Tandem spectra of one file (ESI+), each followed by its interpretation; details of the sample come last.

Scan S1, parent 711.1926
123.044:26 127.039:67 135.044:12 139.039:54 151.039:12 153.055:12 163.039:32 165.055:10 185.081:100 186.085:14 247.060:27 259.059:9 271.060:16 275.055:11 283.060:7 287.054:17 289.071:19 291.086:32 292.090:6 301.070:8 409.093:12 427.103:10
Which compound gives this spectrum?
C35H35O16+; most likely C35H34O16 as [M+H]+. No structure assigned. Class: Flavonoids. (p = 0.94). RT = 1.6 min.
Structure candidates for C35H34O16 [M+H]+, most likely first: Oc1cc(O)c2c(c1)OC(c1ccc(O)c(O)c1)C(OC1OCC(O)C(O)C1O)C2c1c(O)cc(O)c2c1OC(c1ccc(O)c(O)c1)C(O)C2 (in silico): 16%; Oc1cc(O)c2c(c1)OC(c1ccc(O)c(O)c1)C(O)C2c1c(OC2OCC(O)C(O)C2O)cc(O)c2c1OC(c1ccc(O)c(O)c1)C(O)C2: 6%; other: 78%
Peak formulas, by exact mass: m/z 123.044 C7H7O2+; m/z 127.039 C6H7O3+; m/z 135.044 C8H7O2+; m/z 139.039 C7H7O3+; m/z 151.039 C8H7O3+; m/z 153.055 C8H9O3+; m/z 163.039 C9H7O3+; m/z 165.055 C9H9O3+; m/z 185.081 C9H13O4+; m/z 247.060 C13H11O5+; m/z 259.059 C14H11O5+; m/z 271.060 C15H11O5+; m/z 275.055 C14H11O6+; m/z 283.060 C16H11O5+; m/z 287.054 C15H11O6+; m/z 289.071 C15H13O6+; m/z 291.086 C15H15O6+; m/z 301.070 C16H13O6+; m/z 409.093 C22H17O8+; m/z 427.103 C22H19O9+

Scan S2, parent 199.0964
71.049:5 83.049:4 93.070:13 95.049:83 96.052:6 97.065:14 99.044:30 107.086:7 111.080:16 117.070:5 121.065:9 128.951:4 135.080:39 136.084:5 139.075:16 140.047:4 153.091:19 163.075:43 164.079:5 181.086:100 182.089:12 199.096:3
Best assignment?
Ion formula C10H15O4+; adduct and structure open. (p = 1.00). RT = 1.7 min.
Peak formulas, by exact mass: m/z 71.049 C4H7O+; m/z 93.070 C7H9+; m/z 95.049 C6H7O+; m/z 97.065 C6H9O+; m/z 99.044 C5H7O2+; m/z 107.086 C8H11+ (loss of C2H4O4); m/z 111.080 C7H11O+ (loss of C3H4O3); m/z 117.070 C9H9+ (loss of CH6O4); m/z 121.065 C8H9O+ (loss of C2H6O3); m/z 135.080 C9H11O+ (loss of CH2O2 + H2O); m/z 139.075 C8H11O2+ (loss of C2H4O2); m/z 153.091 C9H13O2+ (loss of CH2O2); m/z 163.075 C10H11O2+ (loss of 2 H2O); m/z 181.086 C10H13O3+ (loss of H2O); m/z 199.096 C10H15O4+ precursor

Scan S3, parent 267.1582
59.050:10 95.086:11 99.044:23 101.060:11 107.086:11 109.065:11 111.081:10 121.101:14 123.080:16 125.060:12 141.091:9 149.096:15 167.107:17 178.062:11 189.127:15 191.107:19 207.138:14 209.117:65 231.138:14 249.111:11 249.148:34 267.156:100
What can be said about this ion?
Ion formula C15H23O4+; adduct and structure open. (p = 1.00). RT = 1.8 min.
Peak formulas, by exact mass: m/z 59.050 C3H7O+; m/z 95.086 C7H11+; m/z 99.044 C5H7O2+; m/z 101.060 C5H9O2+; m/z 107.086 C8H11+; m/z 109.065 C7H9O+; m/z 111.081 C7H11O+; m/z 121.101 C9H13+; m/z 123.080 C8H11O+; m/z 125.060 C7H9O2+; m/z 141.091 C8H13O2+; m/z 149.096 C10H13O+; m/z 167.107 C10H15O2+; m/z 178.062 C10H10O3+•; m/z 189.127 C13H17O+ (loss of C2H6O3); m/z 191.107 C12H15O2+ (loss of C3H8O2); m/z 207.138 C13H19O2+ (loss of C2H4O2); m/z 209.117 C12H17O3+ (loss of C3H6O); m/z 231.138 C15H19O2+ (loss of 2 H2O); m/z 249.148 C15H21O3+ (loss of H2O); m/z 267.156 C15H23O4+ precursor

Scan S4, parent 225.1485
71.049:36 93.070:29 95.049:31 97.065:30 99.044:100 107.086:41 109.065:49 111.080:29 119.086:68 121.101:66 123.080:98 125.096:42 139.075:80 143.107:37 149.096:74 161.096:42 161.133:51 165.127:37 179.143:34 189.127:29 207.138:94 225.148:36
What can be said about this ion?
Ion formula C13H21O3+; adduct and structure open. (p = 1.00). RT = 1.9 min.
Peak formulas, by exact mass: m/z 71.049 C4H7O+; m/z 93.070 C7H9+; m/z 95.049 C6H7O+; m/z 97.065 C6H9O+; m/z 99.044 C5H7O2+; m/z 107.086 C8H11+; m/z 109.065 C7H9O+; m/z 111.080 C7H11O+; m/z 119.086 C9H11+; m/z 121.101 C9H13+; m/z 123.080 C8H11O+; m/z 125.096 C8H13O+; m/z 139.075 C8H11O2+ (loss of C5H10O); m/z 143.107 C8H15O2+ (loss of C5H6O); m/z 149.096 C10H13O+ (loss of C3H8O2); m/z 161.096 C11H13O+ (loss of C2H8O2); m/z 161.133 C12H17+ (loss of CH2O2 + H2O); m/z 165.127 C11H17O+ (loss of C2H4O2); m/z 179.143 C12H19O+ (loss of CH2O2); m/z 189.127 C13H17O+ (loss of 2 H2O); m/z 207.138 C13H19O2+ (loss of H2O); m/z 225.148 C13H21O3+ precursor

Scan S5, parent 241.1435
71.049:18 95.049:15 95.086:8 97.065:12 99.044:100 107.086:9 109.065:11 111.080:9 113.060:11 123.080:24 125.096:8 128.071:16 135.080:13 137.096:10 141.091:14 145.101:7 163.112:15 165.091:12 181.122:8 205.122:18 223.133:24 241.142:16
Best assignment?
Ion formula C13H21O4+; adduct and structure open. (p = 0.99). RT = 2.0 min.
Structure candidates for C13H20O4 [M+H]+, most likely first: tridecane-2,5,8,11-tetrone, CCC(=O)CCC(=O)CCC(=O)CCC(C)=O: 10%; tridecane-2,5,8,12-tetrone, CC(=O)CCCC(=O)CCC(=O)CCC(C)=O: 6%; tridecane-2,5,9,12-tetrone, CC(=O)CCC(=O)CCCC(=O)CCC(C)=O: 6%; other: 78%
Peak formulas, by exact mass: m/z 71.049 C4H7O+; m/z 95.049 C6H7O+; m/z 95.086 C7H11+; m/z 97.065 C6H9O+; m/z 99.044 C5H7O2+; m/z 107.086 C8H11+; m/z 109.065 C7H9O+; m/z 111.080 C7H11O+; m/z 113.060 C6H9O2+; m/z 123.080 C8H11O+; m/z 125.096 C8H13O+; m/z 135.080 C9H11O+; m/z 137.096 C9H13O+; m/z 141.091 C8H13O2+; m/z 145.101 C11H13+ (loss of C2H8O4); m/z 163.112 C11H15O+ (loss of C2H6O3); m/z 165.091 C10H13O2+ (loss of C3H8O2); m/z 181.122 C11H17O2+ (loss of C2H4O2); m/z 205.122 C13H17O2+ (loss of 2 H2O); m/z 223.133 C13H19O3+ (loss of H2O); m/z 241.142 C13H21O4+ precursor

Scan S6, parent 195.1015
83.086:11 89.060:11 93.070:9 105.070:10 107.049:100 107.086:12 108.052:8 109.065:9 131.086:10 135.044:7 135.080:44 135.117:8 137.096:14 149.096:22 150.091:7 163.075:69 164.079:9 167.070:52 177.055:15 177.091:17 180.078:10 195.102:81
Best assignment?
Ion formula C11H15O3+; adduct and structure open. (p = 1.00). RT = 2.0 min.
Peak formulas, by exact mass: m/z 83.086 C6H11+; m/z 93.070 C7H9+; m/z 105.070 C8H9+ (loss of C3H6O3); m/z 107.049 C7H7O+ (loss of C4H8O2); m/z 107.086 C8H11+ (loss of C3H4O3); m/z 109.065 C7H9O+ (loss of C4H6O2); m/z 131.086 C10H11+ (loss of CH2O2 + H2O); m/z 135.044 C8H7O2+ (loss of C3H8O); m/z 135.080 C9H11O+ (loss of C2H4O2); m/z 137.096 C9H13O+ (loss of C2H2O2); m/z 149.096 C10H13O+ (loss of CH2O2); m/z 163.075 C10H11O2+ (loss of CH4O); m/z 167.070 C9H11O3+ (loss of C2H4); m/z 177.091 C11H13O2+ (loss of H2O); m/z 195.102 C11H15O3+ precursor

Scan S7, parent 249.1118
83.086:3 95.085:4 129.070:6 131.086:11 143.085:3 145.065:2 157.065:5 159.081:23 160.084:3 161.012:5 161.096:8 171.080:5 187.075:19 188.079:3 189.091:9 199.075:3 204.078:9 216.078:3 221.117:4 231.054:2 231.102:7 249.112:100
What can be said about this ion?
Ion formula C14H17O4+; adduct and structure open. (p = 1.00). RT = 2.0 min.
Peak formulas, by exact mass: m/z 83.086 C6H11+; m/z 95.085 C7H11+; m/z 129.070 C10H9+; m/z 131.086 C10H11+; m/z 143.085 C11H11+; m/z 145.065 C10H9O+; m/z 157.065 C11H9O+ (loss of C3H8O3); m/z 159.081 C11H11O+ (loss of C3H6O3); m/z 161.096 C11H13O+ (loss of C3H4O3); m/z 171.080 C12H11O+ (loss of C2H6O3); m/z 187.075 C12H11O2+ (loss of C2H6O2); m/z 189.091 C12H13O2+ (loss of C2H4O2); m/z 199.075 C13H11O2+ (loss of CH6O2); m/z 204.078 C12H12O3+•; m/z 216.078 C13H12O3+•; m/z 221.117 C13H17O3+ (loss of CO); m/z 231.102 C14H15O3+ (loss of H2O); m/z 249.112 C14H17O4+ precursor

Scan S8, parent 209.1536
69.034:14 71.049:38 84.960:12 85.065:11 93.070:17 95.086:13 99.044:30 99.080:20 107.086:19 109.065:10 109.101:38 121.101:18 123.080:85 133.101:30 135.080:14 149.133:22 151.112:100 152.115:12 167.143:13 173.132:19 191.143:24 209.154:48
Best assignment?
Ion formula C13H21O2+; adduct and structure open. (p = 1.00). RT = 2.2 min.
Peak formulas, by exact mass: m/z 69.034 C4H5O+; m/z 71.049 C4H7O+; m/z 85.065 C5H9O+; m/z 93.070 C7H9+; m/z 95.086 C7H11+; m/z 99.044 C5H7O2+; m/z 99.080 C6H11O+; m/z 107.086 C8H11+; m/z 109.065 C7H9O+; m/z 109.101 C8H13+; m/z 121.101 C9H13+ (loss of C4H8O2); m/z 123.080 C8H11O+ (loss of C5H10O); m/z 133.101 C10H13+ (loss of C3H8O2); m/z 135.080 C9H11O+ (loss of C4H10O); m/z 149.133 C11H17+ (loss of C2H4O2); m/z 151.112 C10H15O+ (loss of C3H6O); m/z 167.143 C11H19O+ (loss of C2H2O); m/z 173.132 C13H17+ (loss of 2 H2O); m/z 191.143 C13H19O+ (loss of H2O); m/z 209.154 C13H21O2+ precursor

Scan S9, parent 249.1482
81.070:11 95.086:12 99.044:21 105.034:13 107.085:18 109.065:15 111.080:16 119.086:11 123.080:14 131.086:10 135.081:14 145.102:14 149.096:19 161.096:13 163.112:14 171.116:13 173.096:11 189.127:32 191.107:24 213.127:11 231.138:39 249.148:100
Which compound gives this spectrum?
Ion formula C15H21O3+; adduct and structure open. (p = 1.00). RT = 2.4 min.
Peak formulas, by exact mass: m/z 81.070 C6H9+; m/z 95.086 C7H11+; m/z 99.044 C5H7O2+; m/z 105.034 C7H5O+; m/z 107.085 C8H11+; m/z 109.065 C7H9O+; m/z 111.080 C7H11O+; m/z 119.086 C9H11+; m/z 123.080 C8H11O+; m/z 131.086 C10H11+; m/z 135.081 C9H11O+; m/z 145.102 C11H13+; m/z 149.096 C10H13O+; m/z 161.096 C11H13O+ (loss of C4H8O2); m/z 163.112 C11H15O+ (loss of C4H6O2); m/z 171.116 C13H15+ (loss of C2H6O3); m/z 173.096 C12H13O+ (loss of C3H8O2); m/z 189.127 C13H17O+ (loss of C2H4O2); m/z 191.107 C12H15O2+ (loss of C3H6O); m/z 213.127 C15H17O+ (loss of 2 H2O); m/z 231.138 C15H19O2+ (loss of H2O); m/z 249.148 C15H21O3+ precursor

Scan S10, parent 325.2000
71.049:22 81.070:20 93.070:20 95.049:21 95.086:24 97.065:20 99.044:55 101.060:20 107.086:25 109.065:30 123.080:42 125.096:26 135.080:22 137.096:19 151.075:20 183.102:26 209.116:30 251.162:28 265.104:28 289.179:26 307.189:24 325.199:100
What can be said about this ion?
Ion formula C18H29O5+; adduct and structure open. (p = 0.92). RT = 2.6 min.
Peak formulas, by exact mass: m/z 71.049 C4H7O+; m/z 81.070 C6H9+; m/z 93.070 C7H9+; m/z 95.049 C6H7O+; m/z 95.086 C7H11+; m/z 97.065 C6H9O+; m/z 99.044 C5H7O2+; m/z 101.060 C5H9O2+; m/z 107.086 C8H11+; m/z 109.065 C7H9O+; m/z 123.080 C8H11O+; m/z 125.096 C8H13O+; m/z 135.080 C9H11O+; m/z 137.096 C9H13O+; m/z 151.075 C9H11O2+; m/z 183.102 C10H15O3+; m/z 289.179 C18H25O3+ (loss of 2 H2O); m/z 307.189 C18H27O4+ (loss of H2O); m/z 325.199 C18H29O5+ precursor

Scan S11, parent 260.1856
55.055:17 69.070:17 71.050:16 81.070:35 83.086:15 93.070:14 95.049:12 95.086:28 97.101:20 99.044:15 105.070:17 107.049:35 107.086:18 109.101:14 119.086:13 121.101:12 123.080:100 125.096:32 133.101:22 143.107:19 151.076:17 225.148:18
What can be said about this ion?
C13H26NO4+; most likely C13H22O4 as [M+NH4]+. No structure assigned. (p = 0.97). RT = 2.6 min.
Peak formulas, by exact mass: m/z 55.055 C4H7+; m/z 69.070 C5H9+; m/z 71.050 C4H7O+; m/z 81.070 C6H9+; m/z 83.086 C6H11+; m/z 93.070 C7H9+; m/z 95.049 C6H7O+; m/z 95.086 C7H11+; m/z 97.101 C7H13+; m/z 99.044 C5H7O2+; m/z 105.070 C8H9+; m/z 107.049 C7H7O+; m/z 107.086 C8H11+; m/z 109.101 C8H13+; m/z 119.086 C9H11+; m/z 121.101 C9H13+; m/z 123.080 C8H11O+; m/z 125.096 C8H13O+; m/z 133.101 C10H13+; m/z 143.107 C8H15O2+; m/z 225.148 C13H21O3+ (loss of H2O + NH3)

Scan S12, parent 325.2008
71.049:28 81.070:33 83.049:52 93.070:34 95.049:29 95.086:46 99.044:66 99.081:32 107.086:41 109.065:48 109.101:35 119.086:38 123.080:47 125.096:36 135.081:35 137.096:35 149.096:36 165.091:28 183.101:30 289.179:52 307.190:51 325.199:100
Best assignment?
Ion formula C18H29O5+; adduct and structure open. (p = 1.00). RT = 2.8 min.
Peak formulas, by exact mass: m/z 71.049 C4H7O+; m/z 81.070 C6H9+; m/z 83.049 C5H7O+; m/z 93.070 C7H9+; m/z 95.049 C6H7O+; m/z 95.086 C7H11+; m/z 99.044 C5H7O2+; m/z 99.081 C6H11O+; m/z 107.086 C8H11+; m/z 109.065 C7H9O+; m/z 109.101 C8H13+; m/z 119.086 C9H11+; m/z 123.080 C8H11O+; m/z 125.096 C8H13O+; m/z 135.081 C9H11O+; m/z 137.096 C9H13O+; m/z 149.096 C10H13O+; m/z 165.091 C10H13O2+; m/z 183.101 C10H15O3+; m/z 289.179 C18H25O3+ (loss of 2 H2O); m/z 307.190 C18H27O4+ (loss of H2O); m/z 325.199 C18H29O5+ precursor

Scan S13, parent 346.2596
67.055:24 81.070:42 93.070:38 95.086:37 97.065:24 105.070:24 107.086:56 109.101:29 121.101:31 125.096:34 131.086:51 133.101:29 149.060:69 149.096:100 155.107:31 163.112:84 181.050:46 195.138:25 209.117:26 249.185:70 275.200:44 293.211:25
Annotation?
C18H36NO5+; most likely C18H32O5 as [M+NH4]+. No structure assigned. (p = 0.95). RT = 2.9 min.
Peak formulas, by exact mass: m/z 67.055 C5H7+; m/z 81.070 C6H9+; m/z 93.070 C7H9+; m/z 95.086 C7H11+; m/z 97.065 C6H9O+; m/z 105.070 C8H9+; m/z 107.086 C8H11+; m/z 109.101 C8H13+; m/z 121.101 C9H13+; m/z 125.096 C8H13O+; m/z 131.086 C10H11+; m/z 133.101 C10H13+; m/z 149.060 C9H9O2+; m/z 149.096 C10H13O+; m/z 155.107 C9H15O2+; m/z 163.112 C11H15O+; m/z 249.185 C16H25O2+ (loss of C2H11NO3); m/z 275.200 C18H27O2+ (loss of H9NO3); m/z 293.211 C18H29O3+ (loss of 2 H2O + NH3)

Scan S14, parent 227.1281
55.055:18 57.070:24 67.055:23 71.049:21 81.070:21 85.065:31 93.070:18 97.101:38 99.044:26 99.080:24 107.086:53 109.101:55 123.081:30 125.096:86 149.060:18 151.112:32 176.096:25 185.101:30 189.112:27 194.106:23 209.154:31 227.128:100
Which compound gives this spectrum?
Ion formula C12H19O4+; adduct and structure open. May be an in-source fragment. (p = 0.99). RT = 2.9 min.
Peak formulas, by exact mass: m/z 55.055 C4H7+; m/z 57.070 C4H9+; m/z 67.055 C5H7+; m/z 71.049 C4H7O+; m/z 81.070 C6H9+; m/z 85.065 C5H9O+; m/z 93.070 C7H9+; m/z 97.101 C7H13+; m/z 99.044 C5H7O2+; m/z 99.080 C6H11O+; m/z 107.086 C8H11+; m/z 109.101 C8H13+; m/z 123.081 C8H11O+; m/z 125.096 C8H13O+; m/z 149.060 C9H9O2+ (loss of C3H10O2); m/z 151.112 C10H15O+ (loss of C2H4O3); m/z 189.112 C9H17O4+ (loss of C3H2); m/z 227.128 C12H19O4+ precursor

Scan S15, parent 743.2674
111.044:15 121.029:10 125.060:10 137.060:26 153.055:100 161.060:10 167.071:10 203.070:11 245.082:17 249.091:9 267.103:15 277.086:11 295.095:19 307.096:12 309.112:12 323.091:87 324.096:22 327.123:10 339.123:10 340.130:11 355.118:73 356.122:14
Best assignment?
No confident match or formula. RT = 3.0 min

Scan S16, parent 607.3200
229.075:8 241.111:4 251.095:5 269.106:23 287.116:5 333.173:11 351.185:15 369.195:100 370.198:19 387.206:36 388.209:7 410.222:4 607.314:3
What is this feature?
Unassigned. RT = 3.0 min

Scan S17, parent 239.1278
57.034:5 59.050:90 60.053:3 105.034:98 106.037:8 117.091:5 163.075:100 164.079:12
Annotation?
C13H19O4+; most likely C13H18O4 as [M+H]+. No structure assigned. Class: Benzene and substituted derivatives. (p = 0.99). RT = 3.0 min.
Structure candidates for C13H18O4 [M+H]+, most likely first: 1-(1-hydroxypropan-2-yloxy)propan-2-yl benzoate, CC(CO)OCC(C)OC(=O)c1ccccc1: 5%; 3-(3-hydroxypropoxy)propyl benzoate, O=C(OCCCOCCCO)c1ccccc1: 4%; 1-(2-hydroxypropoxy)propan-2-yl benzoate, CC(O)COCC(C)OC(=O)c1ccccc1: 3%; other: 88%
Peak formulas, by exact mass: m/z 57.034 C3H5O+; m/z 59.050 C3H7O+; m/z 105.034 C7H5O+; m/z 117.091 C6H13O2+; m/z 163.075 C10H11O2+ (loss of C3H8O2)

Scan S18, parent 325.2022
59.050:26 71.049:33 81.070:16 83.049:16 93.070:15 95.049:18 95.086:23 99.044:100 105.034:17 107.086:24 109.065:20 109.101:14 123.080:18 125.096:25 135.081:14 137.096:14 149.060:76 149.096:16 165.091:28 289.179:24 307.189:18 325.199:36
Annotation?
Ion formula C18H29O5+; adduct and structure open. (p = 1.00). RT = 3.1 min.
Peak formulas, by exact mass: m/z 59.050 C3H7O+; m/z 71.049 C4H7O+; m/z 81.070 C6H9+; m/z 83.049 C5H7O+; m/z 93.070 C7H9+; m/z 95.049 C6H7O+; m/z 95.086 C7H11+; m/z 99.044 C5H7O2+; m/z 105.034 C7H5O+; m/z 107.086 C8H11+; m/z 109.065 C7H9O+; m/z 109.101 C8H13+; m/z 123.080 C8H11O+; m/z 125.096 C8H13O+; m/z 135.081 C9H11O+; m/z 137.096 C9H13O+; m/z 149.060 C9H9O2+; m/z 149.096 C10H13O+; m/z 165.091 C10H13O2+; m/z 289.179 C18H25O3+ (loss of 2 H2O); m/z 307.189 C18H27O4+ (loss of H2O); m/z 325.199 C18H29O5+ precursor

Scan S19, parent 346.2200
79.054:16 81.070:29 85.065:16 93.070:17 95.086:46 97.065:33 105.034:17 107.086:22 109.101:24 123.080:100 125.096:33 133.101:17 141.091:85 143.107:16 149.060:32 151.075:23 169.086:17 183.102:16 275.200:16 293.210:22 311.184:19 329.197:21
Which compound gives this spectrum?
C17H32NO6+; most likely C17H28O6 as [M+NH4]+. No structure assigned. (p = 0.91). RT = 3.1 min.
Peak formulas, by exact mass: m/z 79.054 C6H7+; m/z 81.070 C6H9+; m/z 85.065 C5H9O+; m/z 93.070 C7H9+; m/z 95.086 C7H11+; m/z 97.065 C6H9O+; m/z 105.034 C7H5O+; m/z 107.086 C8H11+; m/z 109.101 C8H13+; m/z 123.080 C8H11O+; m/z 125.096 C8H13O+; m/z 133.101 C10H13+; m/z 141.091 C8H13O2+; m/z 143.107 C8H15O2+; m/z 149.060 C9H9O2+; m/z 151.075 C9H11O2+; m/z 169.086 C9H13O3+; m/z 183.102 C10H15O3+; m/z 311.184 C17H27O5+ (loss of H2O + NH3); m/z 329.197 C17H29O6+ (loss of NH3)

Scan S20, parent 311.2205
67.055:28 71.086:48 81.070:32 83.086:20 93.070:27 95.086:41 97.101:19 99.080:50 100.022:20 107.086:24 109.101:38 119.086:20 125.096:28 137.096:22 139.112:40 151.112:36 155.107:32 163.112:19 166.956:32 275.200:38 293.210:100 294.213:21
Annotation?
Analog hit: FA 18:2;O | [M+H]+ | delta +13.9793 | +O -H2. Likely C18H30O4, observed as [M+H]+. Treat the relationship as a lead only. RT = 3.2 min.
Peak formulas, by exact mass: m/z 67.055 C5H7+; m/z 71.086 C5H11+; m/z 81.070 C6H9+; m/z 83.086 C6H11+; m/z 93.070 C7H9+; m/z 95.086 C7H11+; m/z 97.101 C7H13+; m/z 99.080 C6H11O+; m/z 107.086 C8H11+; m/z 109.101 C8H13+; m/z 119.086 C9H11+; m/z 125.096 C8H13O+; m/z 137.096 C9H13O+; m/z 151.112 C10H15O+; m/z 163.112 C11H15O+; m/z 275.200 C18H27O2+ (loss of 2 H2O); m/z 293.210 C18H29O3+ (loss of H2O)

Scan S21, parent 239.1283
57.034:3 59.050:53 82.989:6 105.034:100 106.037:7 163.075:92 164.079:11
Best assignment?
C13H19O4+; most likely C13H18O4 as [M+H]+. No structure assigned. Class: Benzene and substituted derivatives. (p = 0.98). RT = 3.2 min.
Structure candidates for C13H18O4 [M+H]+, most likely first: 1-(2-hydroxypropoxy)propan-2-yl benzoate, CC(O)COCC(C)OC(=O)c1ccccc1: 10%; other: 90%
Peak formulas, by exact mass: m/z 59.050 C3H7O+; m/z 105.034 C7H5O+; m/z 163.075 C10H11O2+ (loss of C3H8O2)

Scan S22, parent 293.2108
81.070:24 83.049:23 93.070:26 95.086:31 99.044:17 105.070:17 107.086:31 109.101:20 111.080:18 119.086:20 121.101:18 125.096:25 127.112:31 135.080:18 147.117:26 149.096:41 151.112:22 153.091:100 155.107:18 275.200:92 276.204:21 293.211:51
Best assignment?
Ion formula C18H29O3+; adduct and structure open. (p = 1.00). RT = 3.3 min.
Peak formulas, by exact mass: m/z 81.070 C6H9+; m/z 83.049 C5H7O+; m/z 93.070 C7H9+; m/z 95.086 C7H11+; m/z 99.044 C5H7O2+; m/z 105.070 C8H9+; m/z 107.086 C8H11+; m/z 109.101 C8H13+; m/z 111.080 C7H11O+; m/z 119.086 C9H11+; m/z 121.101 C9H13+; m/z 125.096 C8H13O+; m/z 127.112 C8H15O+; m/z 135.080 C9H11O+; m/z 147.117 C11H15+; m/z 149.096 C10H13O+; m/z 151.112 C10H15O+; m/z 153.091 C9H13O2+; m/z 155.107 C9H15O2+; m/z 275.200 C18H27O2+ (loss of H2O); m/z 293.211 C18H29O3+ precursor

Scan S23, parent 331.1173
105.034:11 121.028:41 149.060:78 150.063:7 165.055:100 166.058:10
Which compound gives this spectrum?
C18H19O6+; most likely C18H18O6 as [M+H]+. No structure assigned. Class: Benzene and substituted derivatives. (p = 0.96). RT = 3.3 min.
Structure candidates for C18H18O6 [M+H]+, most likely first: O=C(OCCOCCOC(=O)c1ccc(O)cc1)c1ccccc1 (in silico): 15%; O=C(OCCOCCOC(=O)c1ccccc1O)c1ccccc1 (in silico): 3%; other: 82%
Peak formulas, by exact mass: m/z 105.034 C7H5O+; m/z 121.028 C7H5O2+; m/z 149.060 C9H9O2+; m/z 165.055 C9H9O3+

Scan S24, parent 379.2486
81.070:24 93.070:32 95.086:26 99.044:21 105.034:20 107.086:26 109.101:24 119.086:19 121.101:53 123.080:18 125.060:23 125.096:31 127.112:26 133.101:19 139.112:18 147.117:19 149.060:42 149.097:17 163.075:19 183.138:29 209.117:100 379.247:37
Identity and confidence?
Ion formula C22H35O5+; adduct and structure open. (p = 1.00). RT = 3.4 min.
Peak formulas, by exact mass: m/z 81.070 C6H9+; m/z 93.070 C7H9+; m/z 95.086 C7H11+; m/z 99.044 C5H7O2+; m/z 105.034 C7H5O+; m/z 107.086 C8H11+; m/z 109.101 C8H13+; m/z 119.086 C9H11+; m/z 121.101 C9H13+; m/z 123.080 C8H11O+; m/z 125.060 C7H9O2+; m/z 125.096 C8H13O+; m/z 127.112 C8H15O+; m/z 133.101 C10H13+; m/z 139.112 C9H15O+; m/z 147.117 C11H15+; m/z 149.060 C9H9O2+; m/z 149.097 C10H13O+; m/z 163.075 C10H11O2+; m/z 183.138 C11H19O2+; m/z 209.117 C12H17O3+; m/z 379.247 C22H35O5+ precursor

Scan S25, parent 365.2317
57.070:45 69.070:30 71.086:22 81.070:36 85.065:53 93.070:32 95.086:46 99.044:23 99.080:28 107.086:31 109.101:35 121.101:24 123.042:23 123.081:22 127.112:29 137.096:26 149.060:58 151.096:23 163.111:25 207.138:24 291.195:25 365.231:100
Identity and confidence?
Ion formula C21H33O5+; adduct and structure open. (p = 0.99). RT = 3.5 min.
Peak formulas, by exact mass: m/z 57.070 C4H9+; m/z 69.070 C5H9+; m/z 71.086 C5H11+; m/z 81.070 C6H9+; m/z 85.065 C5H9O+; m/z 93.070 C7H9+; m/z 95.086 C7H11+; m/z 99.044 C5H7O2+; m/z 99.080 C6H11O+; m/z 107.086 C8H11+; m/z 109.101 C8H13+; m/z 121.101 C9H13+; m/z 123.081 C8H11O+; m/z 127.112 C8H15O+; m/z 137.096 C9H13O+; m/z 149.060 C9H9O2+; m/z 151.096 C6H15O4+; m/z 163.111 C11H15O+; m/z 207.138 C13H19O2+; m/z 291.195 C18H27O3+ (loss of C3H6O2); m/z 365.231 C21H33O5+ precursor

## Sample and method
Sample origin: Homo sapiens
Acquired on: Q Exactive
Sample metadata: time: day 5; material: arm skin swab; extract: ethanol-water (9:1); method: C18 reverse phase, positive ESI, Q Exactive
